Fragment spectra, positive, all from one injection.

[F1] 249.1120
67.0289,47
107.9813,42
129.0702,101 "C10H9+"
131.0857,103 "C10H11+"
137.9198,45
157.0652,62 "C11H9O+ loss of C3H8O3"
159.0804,235 "C11H11O+ loss of C3H6O3"
171.0798,72 "C12H11O+ loss of C2H6O3"
187.0757,203 "C12H11O2+ loss of C2H6O2"
189.0902,98 "C12H13O2+ loss of C2H4O2"
199.0729,52
204.0785,98 "C12H12O3+•"
216.0761,48
249.1121,999 "C14H17O4+ (precursor)"
Call: Composition C14H17O4+; not identified further. Elutes at 149 s.

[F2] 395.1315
49.9995,37
185.0424,65 "C6H10NaO5+"
232.0713,294 "C11H13NaO4+•"
233.0786,197 "C11H14NaO4+"
395.1322,999 "C17H24NaO9+ (precursor)"
Call: [M+Na]+ of C17H24O9: Syringin, COc1cc(C=CCO)cc(OC)c1OC1OC(CO)C(O)C(O)C1O, or an isomer much like it. Likely class: Organooxygen compounds. Elutes at 123 s.
Ranked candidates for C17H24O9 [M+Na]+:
- Syringin, COc1cc(C=CCO)cc(OC)c1OC1OC(CO)C(O)C(O)C1O 0.90
- something else 0.10

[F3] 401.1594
95.0492,163 "C6H7O+"
123.0439,178 "C7H7O2+"
151.0391,206 "C8H7O3+"
183.0655,669 "C9H11O4+"
187.0754,186 "C12H11O2+"
203.0693,79
216.0778,180 "C13H12O3+•"
217.0866,475 "C13H13O3+"
218.0942,572 "C13H14O3+•"
219.1015,873 "C13H15O3+"
231.1015,999 "C14H15O3+"
232.1063,165
337.1068,189 "C20H17O5+ loss of C2H8O2"
401.1610,470 "C22H25O7+ (precursor)"
Call: Composition C22H25O7+; not identified further. Elutes at 214 s.
Ranked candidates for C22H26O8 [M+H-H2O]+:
- COc1cc2c(c(OC)c1O)C1c3c(cc(OC)c(O)c3OC)OCC(C2)C1CO 0.07
- syringaresinol, COc1cc(C2OCC3C(c4cc(OC)c(O)c(OC)c4)OCC23)cc(OC)c1O 0.05
- something else 0.88

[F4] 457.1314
91.9120,82
263.0519,106 "C11H12NaO6+"
279.0846,107 "C12H16NaO6+"
295.0783,999 "C12H16NaO7+"
358.8831,71
457.1314,646 "C18H26NaO12+ (precursor)"
Call: Ion C18H26NaO12+, likely [M+Na]+ of C18H26O12; structure open. Likely class: Prenol lipids. Elutes at 139 s.
Ranked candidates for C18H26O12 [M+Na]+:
- COC(=O)CC1C(C(=O)OC)=COC(OC2OC(CO)C(O)C(O)C2O)C1=CCO 0.40
- something else 0.60

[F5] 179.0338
58.0656,65
91.0545,47 "C7H7+ loss of C2O4"
119.0488,245
123.0441,58 "C7H7O2+ loss of C2O2"
133.0284,60 "C8H5O2+ loss of CH2O2"
147.0434,38
151.0400,47 "C8H7O3+ loss of CO"
179.0339,999 "C9H7O4+ (precursor)"
Call: Composition C9H7O4+; not identified further. Elutes at 150 s.

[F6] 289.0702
90.9768,66
116.9194,36
196.0528,52 "C13H8O2+•"
209.0593,177 "C14H9O2+ loss of CH4O4"
227.0703,149 "C14H11O3+ loss of CH2O3"
271.0600,222 "C15H11O5+ loss of H2O"
289.0708,999 "C15H13O6+ (precursor)"
Call: Ion C15H13O6+, likely [M+H]+ of C15H12O6; structure open. Elutes at 175 s.
Ranked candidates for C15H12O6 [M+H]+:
- 5,5'-Methylenedisalicylic acid, O=C(O)c1cc(Cc2ccc(O)c(C(=O)O)c2)ccc1O 0.11
- 2-[(2-carboxy-4-hydroxyphenyl)methyl]-5-hydroxybenzoic acid, O=C(O)c1cc(O)ccc1Cc1ccc(O)cc1C(=O)O 0.07
- agnestin A, CC1=Cc2oc3cccc(O)c3c(=O)c2C(C(=O)O)C1O 0.04
- something else 0.78

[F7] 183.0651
53.0391,62 "C4H5+"
56.0227,29
56.9073,33
95.0492,708 "C6H7O+ loss of C3H4O3"
123.0440,999 "C7H7O2+ loss of C2H4O2"
140.0466,216 "C7H8O3+•"
155.0701,254 "C8H11O3+ loss of CO"
165.0176,38
Call: [M+H]+, C9H10O4, COc1cc(C=O)cc(OC)c1O, Syringaldehyde [level 2] No standard was run, so an isomer is possible. Elutes at 159 s.

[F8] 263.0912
117.0701,111 "C9H9+"
129.0700,41 "C10H9+"
131.0857,37
145.0648,430 "C10H9O+"
147.0799,39
159.0804,170 "C11H11O+"
173.0598,999 "C11H9O2+ loss of C3H6O3"
187.0746,39
190.0625,163 "C11H10O3+•"
203.0708,94 "C12H11O3+ loss of C2H4O2"
205.0862,357 "C12H13O3+ loss of C2H2O2"
207.1019,45 "C12H15O3+ loss of C2O2"
217.0860,112 "C13H13O3+ loss of CH2O2"
263.0914,799 "C14H15O5+ (precursor)"
Call: Composition C14H15O5+; not identified further. Elutes at 229 s.

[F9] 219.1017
50.0354,41
63.9760,53
129.0700,70 "C10H9+ loss of C3H6O3"
131.0856,245 "C10H11+ loss of C3H4O3"
141.0698,95 "C11H9+ loss of C2H6O3"
159.0809,287 "C11H11O+ loss of C2H4O2"
174.0676,347 "C11H10O2+•"
175.0756,87 "C11H11O2+ loss of C2H4O"
186.0680,71
189.0909,999 "C12H13O2+ loss of CH2O"
201.0907,320 "C13H13O2+ loss of H2O"
219.1021,951 "C13H15O3+ (precursor)"
Call: Composition C13H15O3+; not identified further. Elutes at 210 s.

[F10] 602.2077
93.8673,29
97.0284,999 "C5H5O2+"
153.0184,162 "C7H5O4+"
183.0288,424 "C8H7O5+"
193.0492,50 "C10H9O4+"
207.0509,37
221.0446,112 "C11H9O5+"
249.0393,361 "C12H9O6+"
267.0503,54 "C12H11O7+"
285.0603,52 "C12H13O8+"
465.2515,31
Call: Level 4: C26H32O15 | [M+NH4]+. Elutes at 157 s.

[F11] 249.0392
91.9129,71
107.1349,51
119.0499,49 "C8H7O+"
125.9220,45
147.0440,114 "C9H7O2+"
163.0394,200 "C9H7O3+ loss of C3H2O3"
175.0391,207 "C10H7O3+ loss of C2H2O3"
179.0335,68 "C9H7O4+ loss of C3H2O2"
183.0756,52
193.0495,256 "C10H9O4+ loss of C2O2"
207.0289,330 "C10H7O5+ loss of C2H2O"
221.0447,999 "C11H9O5+ loss of CO"
231.0307,70
249.0392,784 "C12H9O6+ (precursor)"
Call: Composition C12H9O6+; not identified further. Co-elutes with F10, which gives this ion as a fragment: possibly formed in the source. Elutes at 156 s.

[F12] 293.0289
105.0987,72
191.0342,306 "C10H7O4+"
219.0292,999 "C11H7O5+ loss of C2H2O3"
247.0246,139 "C12H7O6+ loss of CH2O2"
293.0291,561 "C13H9O8+ (precursor)"
Call: Ion C13H9O8+, likely [M+H]+ of C13H8O8; structure open. Elutes at 126 s.
Ranked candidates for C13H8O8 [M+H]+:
- Brevifolincarboxylic acid, O=C1CC(C(=O)O)c2c1oc(=O)c1cc(O)c(O)c(O)c21 0.46
- 2,3,4,5,6,7-hexahydroxyxanthen-9-one, O=c1c2cc(O)c(O)c(O)c2oc2c(O)c(O)c(O)cc12 0.12
- O=C1CC(C(=O)O)c2oc3c(O)c(O)c(O)cc3c(=O)c21 0.09
- O=C(O)C1Cc2c(oc(=O)c3cc(O)c(O)c(O)c23)C1=O 0.06
- something else 0.27

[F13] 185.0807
84.9598,53
91.9120,15
106.9658,12
110.0361,67
111.0443,12 "C6H7O2+ loss of C3H6O2"
125.0598,400 "C7H9O2+ loss of C2H4O2"
138.0305,10
139.0392,46 "C7H7O3+ loss of C2H6O"
153.0547,999 "C8H9O3+ loss of CH4O"
154.0625,266 "C8H10O3+•"
164.8230,11
170.0573,61
185.0808,305 "C9H13O4+ (precursor)"
Call: Level 2: 3,4,5-Trimethoxyphenol | C9H12O4 | [M+H]+ | COc1cc(O)cc(OC)c1OC. Elutes at 161 s.

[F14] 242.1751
51.9856,44
70.0656,111 "C4H8N+"
88.0756,69 "C4H10NO+"
102.9347,61
109.1012,89 "C8H13+"
224.1649,273 "C13H22NO2+ loss of H2O"
242.1751,999 "C13H24NO3+ (precursor)"
Call: Composition C13H24NO3+; not identified further. Elutes at 237 s.

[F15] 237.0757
51.0399,10
84.0147,12
163.0394,22 "C9H7O3+ loss of C3H6O2"
166.0628,15 "C9H10O3+•"
176.0464,57 "C10H8O3+•"
178.0619,59 "C10H10O3+•"
191.0338,137 "C10H7O4+ loss of C2H6O"
193.0494,75 "C10H9O4+ loss of C2H4O"
204.0412,57 "C11H8O4+•"
207.0287,84 "C10H7O5+ loss of C2H6"
208.7993,15
222.0520,127 "C11H10O5+•"
237.0757,999 "C12H13O5+ (precursor)"
Call: [M+H]+ of C12H12O5. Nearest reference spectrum 6,7,8-trimethoxychromen-2-one, COc1cc2ccc(=O)oc2c(OC)c1OC; the fit is partial, so an isomer is as likely. Alternative with the same formula: 5,6,7-Trimethoxycoumarin (COc1cc2oc(=O)ccc2c(OC)c1OC). Class: Phenylpropanoids and polyketides > Coumarins and derivatives. Elutes at 225 s.

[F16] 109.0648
55.0183,5
65.0390,45 "C5H5+ loss of C2H4O"
67.0547,31 "C5H7+ loss of C2H2O"
79.0544,64 "C6H7+ loss of CH2O"
81.0700,205 "C6H9+ loss of CO"
87.0040,18
91.0542,164 "C7H7+ loss of H2O"
94.0413,214 "C6H6O+•"
107.0491,115
109.0648,999 "C7H9O+ (precursor)"
Call: Ion C7H9O+, likely [M+H]+ of C7H8O; structure open. Elutes at 227 s.
Ranked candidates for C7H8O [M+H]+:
- O-Cresol, Cc1ccccc1O 0.40
- p-cresol, Cc1ccc(O)cc1 0.06
- Cc1cccc(O)c1 0.04
- something else 0.50

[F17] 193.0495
57.9990,26
58.0655,60
60.9277,25
84.9597,37
107.0486,34 "C7H7O+ loss of C3H2O3"
133.0282,147 "C8H5O2+ loss of C2H4O2"
133.0643,60
135.0441,320 "C8H7O2+ loss of C2H2O2"
160.0979,32
178.0263,127 "C9H6O4+•"
193.0496,999 "C10H9O4+ (precursor)"
Call: Composition C10H9O4+; not identified further. Elutes at 121 s.
Ranked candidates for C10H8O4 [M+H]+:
- Isoscopoletin, COc1cc2oc(=O)ccc2cc1O 0.06
- COc1ccc2ccc(=O)oc2c1O 0.05
- something else 0.89

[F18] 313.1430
91.0541,82 "C7H7+"
119.0493,93 "C8H7O+"
129.0699,96 "C10H9+"
137.0599,483 "C8H9O2+"
151.0754,999 "C9H11O2+"
157.0648,94 "C11H9O+"
174.0680,72
175.0757,40 "C11H11O2+"
189.0912,525 "C12H13O2+"
221.0967,43
249.0916,86
253.1222,83
281.1174,118 "C18H17O3+ loss of CH4O"
313.1426,297 "C19H21O4+ (precursor)"
Call: Level 3: related to the [M+H-H2O]+ ion of 1-(4-hydroxy-3-methoxyphenyl)-6-methoxy-2,3-dimethyl-3,4-dihydro-1H-naphthalene-2,7-diol, COc1cc(C2c3cc(O)c(OC)cc3CC(C)C2(C)O)ccc1O, with -CH2 (-14.0157 Da). That gives C19H21O4+. The formula is firmer than the structure. Elutes at 214 s.

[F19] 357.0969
89.0675,38
105.0702,65 "C8H9+"
132.0575,47
146.0364,188 "C9H6O2+•"
147.0442,55 "C9H7O2+"
149.0234,70 "C8H5O3+"
161.0598,999 "C10H9O2+"
162.0678,195 "C10H10O2+•"
177.0201,50
179.0336,362 "C9H7O4+"
314.1163,45
339.0864,510 "C19H15O6+ loss of H2O"
340.0903,54
357.0974,255 "C19H17O7+ (precursor)"
Call: Ion C19H17O7+, likely [M+H]+ of C19H16O7; structure open. Elutes at 231 s.
Ranked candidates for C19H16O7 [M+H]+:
- COc1cc(C2Oc3cc4ccc(=O)oc4cc3OC2CO)ccc1O 0.06
- Isodaphneticin, COc1cc(C2Oc3ccc4ccc(=O)oc4c3OC2CO)ccc1O 0.05
- something else 0.89

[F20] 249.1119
129.0698,108 "C10H9+"
131.0855,162 "C10H11+"
157.0649,71 "C11H9O+ loss of C3H8O3"
159.0805,306 "C11H11O+ loss of C3H6O3"
161.0961,86 "C11H13O+ loss of C3H4O3"
170.0726,38 "C12H10O+•"
171.0803,75 "C12H11O+ loss of C2H6O3"
187.0753,215 "C12H11O2+ loss of C2H6O2"
189.0909,114 "C12H13O2+ loss of C2H4O2"
199.0753,38 "C13H11O2+ loss of CH6O2"
204.0781,133 "C12H12O3+•"
216.0781,40 "C13H12O3+•"
231.1014,91 "C14H15O3+ loss of H2O"
249.1120,999 "C14H17O4+ (precursor)"
Call: Composition C14H17O4+; not identified further. Elutes at 179 s.

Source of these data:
Organism: Mus musculus
MS platform: Q Exactive
Setting: normal light:dark cycle
Time: day -1
Material: feces
Latitude and longitude as deposited: 40.10 N, 107.25 W
Treatment: vehicle (borate-buffered saline)
Method: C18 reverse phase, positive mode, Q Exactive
Strain: C57BL/6N
Social defeat: SD
Data set: ONR Primary - Stool
Keywords: GNPS, stool, sleep, metabolomics
Repository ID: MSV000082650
